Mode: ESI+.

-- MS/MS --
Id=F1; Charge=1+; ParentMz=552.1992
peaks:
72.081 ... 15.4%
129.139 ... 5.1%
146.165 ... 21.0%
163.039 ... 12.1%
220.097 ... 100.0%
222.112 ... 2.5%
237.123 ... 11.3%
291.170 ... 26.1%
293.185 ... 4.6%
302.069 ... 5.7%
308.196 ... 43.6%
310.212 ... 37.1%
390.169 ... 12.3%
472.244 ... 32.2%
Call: Ion C25H34N3O9S+, likely [M+H]+ of C25H33N3O9S; structure open. Confidence 0.98. Elutes at 2.7 min.
Annotated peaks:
72.081: C4H10N+
129.139: C7H17N2+
146.165: C7H20N3+
163.039: C9H7O3+
220.097: C12H14NO3+
237.123: C12H17N2O3+
291.170: C16H23N2O3+
293.185: C16H25N2O3+
302.069: C12H16NO6S+
308.196: C16H26N3O3+
310.212: C16H28N3O3+
472.244: C25H34N3O6+

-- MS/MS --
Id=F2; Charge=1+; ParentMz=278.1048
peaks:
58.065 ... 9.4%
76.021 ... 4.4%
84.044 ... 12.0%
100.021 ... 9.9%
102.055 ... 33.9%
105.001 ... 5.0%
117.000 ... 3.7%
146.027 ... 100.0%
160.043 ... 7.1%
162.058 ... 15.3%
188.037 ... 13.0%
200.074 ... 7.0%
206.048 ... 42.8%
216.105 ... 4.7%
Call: Ion C11H20NO5S+, likely [M+H]+ of C11H19NO5S; structure open. Class: Carboxylic acids and derivatives. Confidence 0.83. Elutes at 2.7 min.
Annotated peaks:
58.065: C3H8N+
76.021: C2H6NS+
84.044: C4H6NO+
100.021: C4H6NS+
102.055: C4H8NO2+
105.001: C3H5O2S+
146.027: C5H8NO2S+
160.043: C6H10NO2S+
162.058: C6H12NO2S+
188.037: C7H10NO3S+
200.074: C9H14NO2S+
206.048: C7H12NO4S+
216.105: C10H18NO2S+

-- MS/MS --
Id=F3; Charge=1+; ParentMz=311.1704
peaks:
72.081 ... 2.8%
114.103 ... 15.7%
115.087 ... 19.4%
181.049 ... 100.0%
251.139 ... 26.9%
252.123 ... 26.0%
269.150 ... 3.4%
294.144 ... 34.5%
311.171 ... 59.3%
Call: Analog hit: Coumaroyl agmatine | NC(N)=NCCCCNC(=O)C=Cc1ccc(O)cc1 | [M+H]+ | delta +34.0055 | +H2O2. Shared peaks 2, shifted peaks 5. So [M+H]+ of C14H22N4O4. The scaffold is a hypothesis. Elutes at 2.7 min.
Annotated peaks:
72.081: C4H10N+
114.103: C5H12N3+
115.087: C5H11N2O+
181.049: C9H9O4+
251.139: C13H19N2O3+
252.123: C13H18NO4+
269.150: C13H21N2O4+
294.144: C14H20N3O4+
311.171: precursor

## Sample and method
Organism or sample type: Ursus arctos
MS platform: Q Exactive
Run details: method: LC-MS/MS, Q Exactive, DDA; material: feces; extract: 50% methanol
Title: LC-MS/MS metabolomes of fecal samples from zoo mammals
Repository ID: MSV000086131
